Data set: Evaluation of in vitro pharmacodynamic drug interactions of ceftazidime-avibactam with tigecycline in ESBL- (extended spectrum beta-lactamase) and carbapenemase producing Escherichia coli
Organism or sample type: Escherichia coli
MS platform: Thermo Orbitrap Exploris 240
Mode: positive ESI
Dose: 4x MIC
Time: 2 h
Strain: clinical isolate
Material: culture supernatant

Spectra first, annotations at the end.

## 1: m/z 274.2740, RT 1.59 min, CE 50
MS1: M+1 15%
50.0716 <5>;
55.0543 <13> <C4H7+>;
57.0699 <20> <C4H9+>;
58.9067 <5>;
64.8841 <6>;
70.0651 <27>;
82.0649 <6>;
88.0760 <23>;
98.0965 <26>;
102.0913 <7>;
106.0866 <11>;
128.1065 <7>;
149.9618 <6>;
256.2628 <13> <C16H34NO+>;
274.2739 <100> <precursor>
## 2: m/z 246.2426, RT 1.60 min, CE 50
57.0698 <14> <C4H9+>;
58.0651 <2>;
69.0696 <4> <C5H9+>;
70.0650 <19>;
71.0852 <2>;
85.1012 <1>;
86.0963 <67>;
87.0996 <43>;
88.0756 <24>;
102.0908 <5>;
106.0862 <13>;
182.0993 <2>;
202.2180 <2>;
228.2319 <9> <C14H30NO+>;
246.2426 <100> <precursor>
## 3: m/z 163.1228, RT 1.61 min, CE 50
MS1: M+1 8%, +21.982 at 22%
80.0492 <3> <C5H6N+>;
121.0759 <5> <C7H9N2+>;
122.0841 <2> <C7H10N2+•>;
135.0912 <5> <C8H11N2+>;
148.0995 <5> <C9H12N2+•>;
163.1227 <100> <precursor>
## 4: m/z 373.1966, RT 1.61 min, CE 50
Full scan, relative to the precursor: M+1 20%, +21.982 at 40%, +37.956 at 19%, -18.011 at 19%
69.0699 <13> <C5H9+>;
70.0200 <5>;
70.0652 <7> <C4H8N+>;
86.0964 <100> <C5H12N+>;
93.8867 <5>;
100.0392 <7> <C4H6NO2+>;
101.0236 <7> <C4H5O3+>;
120.0821 <8>;
128.0334 <6> <C5H6NO3+>;
132.1020 <17> <C6H14NO2+>;
168.1024 <13> <C9H14NO2+>;
196.0962 <13> <C10H14NO3+>;
214.1083 <7>
## 5: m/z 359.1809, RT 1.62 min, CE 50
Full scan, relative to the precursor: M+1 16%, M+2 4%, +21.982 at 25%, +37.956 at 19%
55.0179 <4> <C3H3O+>;
55.0541 <9> <C4H7+>;
69.0698 <14> <C5H9+>;
70.0650 <5> <C4H8N+>;
72.0806 <100> <C4H10N+>;
73.0285 <4> <C3H5O2+>;
86.0963 <54> <C5H12N+>;
87.1001 <2>;
97.0285 <3>;
100.0391 <10> <C4H6NO2+>;
101.0231 <10> <C4H5O3+>;
112.0758 <2>;
118.0861 <18> <C5H12NO2+>;
128.0343 <8> <C5H6NO3+>;
132.1019 <4> <C6H14NO2+>;
154.0864 <4>;
165.1017 <2>;
166.0864 <3>;
168.1015 <7> <C9H14NO2+>;
182.0816 <3>;
196.0968 <10> <C10H14NO3+>;
200.1268 <2>;
214.1069 <9> <C10H16NO4+>;
214.1626 <2>
## 6: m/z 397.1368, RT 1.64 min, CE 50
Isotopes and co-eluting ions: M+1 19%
70.0652 <100> <C4H8N+>;
72.0490 <27>;
72.0806 <31> <C4H10N+>;
76.9912 <28>;
80.0492 <31> <C5H6N+>
## 7: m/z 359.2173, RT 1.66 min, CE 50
55.0178 <3>;
55.0541 <8> <C4H7+>;
69.0698 <14> <C5H9+>;
70.0650 <4> <C4H8N+>;
72.0806 <100> <C4H10N+>;
73.0285 <5> <C3H5O2+>;
86.0963 <71> <C5H12N+>;
100.0391 <11> <C4H6NO2+>;
101.0231 <14> <C4H5O3+>;
112.1118 <4>;
115.0389 <3>;
118.0861 <20> <C5H12NO2+>;
120.0805 <3>;
128.0341 <5> <C5H6NO3+>;
132.1014 <8> <C6H14NO2+>;
154.0865 <5> <C8H12NO2+>;
168.1011 <8> <C9H14NO2+>;
182.0806 <6> <C9H12NO3+>;
196.0970 <13> <C10H14NO3+>;
200.0917 <2>;
200.1287 <4>;
214.1072 <8> <C10H16NO4+>
## 8: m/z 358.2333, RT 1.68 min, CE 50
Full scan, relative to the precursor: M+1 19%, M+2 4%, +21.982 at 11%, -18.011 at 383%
58.0649 <3>;
69.0698 <9> <C5H9+>;
70.0650 <7> <C4H8N+>;
72.0807 <4> <C4H10N+>;
84.0442 <4> <C4H6NO+>;
86.0600 <3>;
86.0963 <100> <C5H12N+>;
98.0965 <3>;
112.1120 <9> <C7H14N+>;
120.0807 <11> <C8H10N+>;
199.1444 <7> <C10H19N2O2+>;
199.1801 <9> <C11H23N2O+>;
217.1083 <2>;
241.0965 <3>;
245.1841 <3>;
259.1088 <2>
## 9: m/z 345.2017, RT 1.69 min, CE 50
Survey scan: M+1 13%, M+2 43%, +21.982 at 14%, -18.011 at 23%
55.0543 <6> <C4H7+>;
56.0495 <4>;
58.0650 <9> <C3H8N+>;
69.0697 <9> <C5H9+>;
70.0650 <18> <C4H8N+>;
70.0730 <3>;
72.0807 <49> <C4H10N+>;
73.0841 <7>;
84.0442 <8> <C4H6NO+>;
86.0603 <6> <C4H8NO+>;
86.0963 <100> <C5H12N+>;
87.0996 <20>;
98.0961 <10> <C6H12N+>;
99.1001 <6>;
112.1123 <5> <C7H14N+>;
113.1157 <3>;
115.0391 <6> <C5H7O3+>;
130.0656 <3>;
152.0709 <4>;
168.1022 <4>;
170.1534 <9> <C10H20NO+>;
185.1288 <7> <C9H17N2O2+>;
186.1119 <6> <C9H16NO3+>;
186.1321 <8>;
200.0917 <9> <C9H14NO4+>;
200.1281 <4>;
200.1475 <5>;
226.2173 <3>
## 10: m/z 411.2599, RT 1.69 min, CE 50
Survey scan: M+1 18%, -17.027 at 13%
56.0494 <20> <C3H6N+>;
69.0699 <4>;
70.0650 <100> <C4H8N+>;
72.0808 <8> <C4H10N+>;
82.0650 <2>;
84.0809 <5> <C5H10N+>;
86.0964 <8> <C5H12N+>;
96.0809 <2>;
98.0961 <13> <C6H12N+>;
112.1117 <8> <C7H14N+>;
120.0809 <9> <C8H10N+>;
121.0285 <3>;
127.0866 <2>;
140.1436 <2>;
141.1385 <2>;
153.1023 <26> <C8H13N2O+>;
169.1336 <13> <C9H17N2O+>;
181.0968 <6> <C9H13N2O2+>;
181.1335 <2>;
197.1284 <9> <C10H17N2O2+>;
213.1237 <2>;
215.1394 <17> <C10H19N2O3+>;
229.1555 <2>;
241.1558 <3>;
298.1766 <6> <C14H24N3O4+>
## 11: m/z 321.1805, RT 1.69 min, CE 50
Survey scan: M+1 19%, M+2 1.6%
55.0542 <4> <C4H7+>;
56.0494 <72> <C3H6N+>;
69.0698 <15> <C5H9+>;
70.0650 <14> <C4H8N+>;
86.0963 <10> <C5H12N+>;
91.0541 <8> <C7H7+>;
93.0697 <4>;
102.0548 <4> <C4H8NO2+>;
107.0490 <10> <C7H7O+>;
112.1119 <100> <C7H14N+>;
113.0710 <8> <C5H9N2O+>;
117.0698 <4> <C9H9+>;
119.0490 <9> <C8H7O+>;
121.0646 <20> <C8H9O+>;
123.0438 <11> <C7H7O2+>;
128.1070 <5> <C7H14NO+>;
133.0520 <9>;
134.0598 <8> <C8H8NO+>;
136.0756 <19> <C8H10NO+>;
145.0646 <7> <C10H9O+>;
147.0441 <4> <C9H7O2+>;
147.0675 <3>;
158.1174 <18> <C8H16NO2+>;
162.0912 <80> <C10H12NO+>;
165.0543 <10> <C9H9O3+>;
208.0967 <33> <C11H14NO3+>;
275.1757 <4>;
321.1813 <6> <precursor>
## 12: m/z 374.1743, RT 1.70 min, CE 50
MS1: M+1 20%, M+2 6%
56.0494 <56> <C3H6N+>;
61.0105 <31> <C2H5S+>;
69.0698 <16> <C5H9+>;
70.0649 <4> <C4H8N+>;
72.0808 <5> <C4H10N+>;
74.0602 <3>;
84.0442 <63> <C4H6NO+>;
84.0810 <2>;
86.0963 <100> <C5H12N+>;
87.0264 <5> <C4H7S+>;
102.0548 <10> <C4H8NO2+>;
104.0527 <60> <C4H10NS+>;
120.0809 <6> <C8H10N+>;
129.0654 <22> <C5H9N2O2+>;
133.0315 <44> <C5H9O2S+>;
150.0582 <53> <C5H12NO2S+>;
181.0970 <3>;
197.1282 <44> <C10H17N2O2+>;
215.1411 <3>
## 13: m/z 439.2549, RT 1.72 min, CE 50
70.0650 <100> <C4H8N+>;
72.0806 <8> <C4H10N+>;
86.0963 <16> <C5H12N+>;
98.0599 <9> <C5H8NO+>;
126.0549 <4>;
183.1488 <8> <C10H19N2O+>;
211.1439 <4> <C11H19N2O2+>;
229.1546 <19> <C11H21N2O3+>;
326.2071 <14> <C16H28N3O4+>
## 14: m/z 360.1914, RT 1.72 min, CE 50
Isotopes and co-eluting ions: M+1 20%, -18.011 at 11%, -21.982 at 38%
56.0493 <15> <C3H6N+>;
61.0106 <5>;
69.0699 <4>;
70.0650 <83> <C4H8N+>;
72.0806 <27> <C4H10N+>;
84.0442 <16> <C4H6NO+>;
86.0963 <43> <C5H12N+>;
87.0998 <4>;
102.0550 <5> <C4H8NO2+>;
104.0527 <11>;
112.1123 <4>;
120.0810 <4> <C8H10N+>;
130.0650 <33> <C9H8N+>;
132.0446 <5> <C8H6NO+>;
132.1020 <4>;
133.0320 <5>;
150.0581 <6>;
153.1018 <8> <C8H13N2O+>;
158.0599 <100> <C10H8NO+>;
175.0869 <5> <C10H11N2O+>;
183.1124 <7> <C9H15N2O2+>;
197.1287 <4> <C10H17N2O2+>;
201.1022 <81> <C12H13N2O+>;
215.1396 <5> <C10H19N2O3+>;
243.1493 <9> <C15H19N2O+>;
263.1395 <6> <C14H19N2O3+>;
314.1863 <5> <C18H24N3O2+>;
360.1930 <9> <precursor>
## 15: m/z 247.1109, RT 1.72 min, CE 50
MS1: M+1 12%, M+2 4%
55.0542 <6> <C4H7+>;
56.0494 <9> <C3H6N+>;
61.0105 <10> <C2H5S+>;
69.0698 <7> <C5H9+>;
70.0650 <42> <C4H8N+>;
72.0807 <17> <C4H10N+>;
82.0649 <8> <C5H8N+>;
83.0489 <11> <C5H7O+>;
84.0443 <19> <C4H6NO+>;
85.0397 <8> <C3H5N2O+>;
86.0963 <75> <C5H12N+>;
87.0996 <40>;
88.1032 <8>;
99.0914 <15> <C5H11N2+>;
101.0712 <6> <C4H9N2O+>;
116.0710 <4> <C5H10NO2+>;
120.0806 <13> <C8H10N+>;
125.0709 <18> <C6H9N2O+>;
127.0866 <27> <C6H11N2O+>;
130.0676 <5> <C6H12NS+>;
136.0758 <4> <C8H10NO+>;
138.0913 <7> <C8H12NO+>;
153.1020 <6> <C8H13N2O+>;
155.1177 <24> <C8H15N2O+>;
158.0608 <4>;
181.0971 <53> <C9H13N2O2+>;
183.1132 <100> <C9H15N2O2+>;
201.1026 <3>
## 16: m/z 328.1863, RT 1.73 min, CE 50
70.0650 <100> <C4H8N+>;
72.0807 <11> <C4H10N+>;
86.0963 <7> <C5H12N+>;
169.1333 <16> <C9H17N2O+>;
183.1490 <7> <C10H19N2O+>;
197.1288 <2>;
231.1704 <2>
## 17: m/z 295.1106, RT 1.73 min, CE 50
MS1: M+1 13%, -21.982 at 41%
84.0443 <11> <C4H6NO+>;
86.0964 <6> <C5H12N+>;
91.0539 <46> <C7H7+>;
95.0603 <14> <C5H7N2+>;
103.0543 <10> <C8H7+>;
110.0710 <7>;
112.1123 <5> <C7H14N+>;
120.0806 <100> <C8H10N+>;
130.0651 <12> <C9H8N+>;
131.0495 <6> <C9H7O+>;
136.0755 <17> <C8H10NO+>;
136.0872 <11> <C9H12O+•>;
147.0910 <5> <C9H11N2+>;
175.0870 <15> <C10H11N2O+>;
186.0906 <6> <C12H12NO+>;
203.1185 <11> <C12H15N2O+>;
213.2685 <5>;
231.1124 <61> <C13H15N2O2+>;
291.9971 <5>
## 18: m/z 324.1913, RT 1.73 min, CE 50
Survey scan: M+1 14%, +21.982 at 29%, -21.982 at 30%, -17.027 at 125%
50.9668 <4>;
55.0541 <15> <C4H7+>;
69.0697 <5> <C5H9+>;
70.0650 <100> <C4H8N+>;
72.0807 <90> <C4H10N+>;
84.0443 <17> <C4H6NO+>;
84.0807 <18> <C5H10N+>;
86.0963 <55> <C5H12N+>;
96.0448 <6> <C5H6NO+>;
153.1391 <6> <C9H17N2+>;
183.1498 <30> <C10H19N2O+>;
197.1275 <7> <C10H17N2O2+>;
211.1446 <7> <C11H19N2O2+>;
324.1916 <7> <precursor>
## 19: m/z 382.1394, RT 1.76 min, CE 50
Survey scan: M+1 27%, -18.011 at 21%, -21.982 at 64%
70.0649 <3>;
85.0399 <5> <C3H5N2O+>;
91.0539 <3>;
97.0399 <2>;
107.0491 <14> <C7H7O+>;
110.0716 <5> <C5H8N3+>;
118.0649 <3>;
128.0492 <10> <C9H6N+>;
132.0442 <13> <C8H6NO+>;
135.0681 <3>;
136.0759 <5> <C8H10NO+>;
145.0760 <7> <C9H9N2+>;
146.0599 <100> <C9H8NO+>;
156.0445 <4>;
158.0607 <3>;
173.0712 <6> <C10H9N2O+>;
185.0712 <2>;
230.0927 <5> <C12H12N3O2+>;
258.0876 <6> <C13H12N3O3+>;
291.1132 <2>
## 20: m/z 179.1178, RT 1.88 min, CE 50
50.0529 <2>;
95.0604 <3> <C5H7N2+>;
123.0915 <6> <C7H11N2+>;
146.0837 <3> <C9H10N2+•>;
151.0863 <5> <C8H11N2O+>;
151.1230 <3> <C9H15N2+>;
161.1068 <3> <C10H13N2+>;
164.0946 <13> <C9H12N2O+•>;
179.1176 <100> <precursor>
## 21: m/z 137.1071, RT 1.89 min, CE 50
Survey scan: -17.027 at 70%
42.0338 <2> <C2H4N+>;
55.0542 <3> <C4H7+>;
69.0699 <2> <C5H9+>;
96.0807 <2> <C6H10N+>;
97.0754 <1> <C5H9N2+>;
122.0838 <3> <C7H10N2+•>;
137.1072 <100> <precursor>
## 22: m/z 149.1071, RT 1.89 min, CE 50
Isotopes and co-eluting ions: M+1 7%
56.0495 <1> <C3H6N+>;
80.0494 <4> <C5H6N+>;
103.0544 <2> <C8H7+>;
107.0602 <4> <C6H7N2+>;
108.0683 <1> <C6H8N2+•>;
121.0756 <3> <C7H9N2+>;
125.0707 <1>;
139.0864 <1>;
149.1072 <100> <precursor>

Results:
1 (274.2740): The ion is C16H36NO2+.
2 (246.2426): The ion is C14H32NO2+.
3 (163.1228): The ion is C10H15N2+. (p = 1.00)
4 (373.1966): Likely formula C17H28N2O7 ([M+H]+, ion C17H29N2O7+). (p = 0.97).
Candidates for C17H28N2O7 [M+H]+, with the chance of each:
CCC(C)C(NC(=O)C(NC(=O)C(=O)CCC(=O)O)C(C)CC)C(=O)O (in silico) (0.10)
none of these (0.90)
5 (359.1809): Likely formula C16H26N2O7 ([M+H]+, ion C16H27N2O7+). Likely class: Carboxylic acids and derivatives.
Candidates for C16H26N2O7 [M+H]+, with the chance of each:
CCC(C)C(NC(=O)C(=O)CCC(=O)O)C(=O)NC(C(=O)O)C(C)C (in silico) (0.22)
none of these (0.78)
6 (397.1368): Likely formula C16H26N2O7 ([M+K]+, ion C16H26KN2O7+). Another ion of the same compound would help confirm this. (p = 0.91)
7 (359.2173): Likely formula C17H30N2O6 ([M+H]+, ion C17H31N2O6+). (p = 0.98)
8 (358.2333): Likely formula C17H31N3O5 ([M+H]+, ion C17H32N3O5+).
9 (345.2017): Likely formula C16H28N2O6 ([M+H]+, ion C16H29N2O6+).
10 (411.2599): Likely formula C20H34N4O5 ([M+H]+, ion C20H35N4O5+). (p = 0.94)
11 (321.1805): Likely formula C17H24N2O4 ([M+H]+, ion C17H25N2O4+).
12 (374.1743): The ion is C16H28N3O5S+.
13 (439.2549): Likely formula C21H34N4O6 ([M+H]+, ion C21H35N4O6+). (p = 0.99)
14 (360.1914): Likely formula C19H25N3O4 ([M+H]+, ion C19H26N3O4+). (p = 0.79)
15 (247.1109): Ion formula probably C10H19N2O3S+. (p = 0.55)
16 (328.1863): Likely formula C15H25N3O5 ([M+H]+, ion C15H26N3O5+). (p = 0.97).
Candidates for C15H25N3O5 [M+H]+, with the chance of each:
CC(C)C(NC(=O)C1CCCN1)C(=O)N1CC(O)CC1C(=O)O (in silico) (0.12)
none of these (0.88)
17 (295.1106): Likely formula C14H18N2O3S ([M+H]+, ion C14H19N2O3S+). (p = 0.95)
18 (324.1913): Ion formula probably C16H26N3O4+.
19 (382.1394): Likely formula C20H19N3O5 ([M+H]+, ion C20H20N3O5+). (p = 0.87).
Candidates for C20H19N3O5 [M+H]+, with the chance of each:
O=C1NC(Cc2ccc(O)cc2)C(=O)N2OC3Nc4ccccc4C3(O)CC12 (in silico) (0.09)
O=C1NC(CC2(O)C(=O)Nc3ccccc32)C(=O)NC1Cc1ccc(O)cc1 (in silico) (0.03)
none of these (0.88)
20 (179.1178): The ion is C10H15N2O+.
21 (137.1071): The ion is C8H13N2+. Likely class: Diazines. (p = 1.00)
22 (149.1071): The ion is C9H13N2+. (p = 0.99)
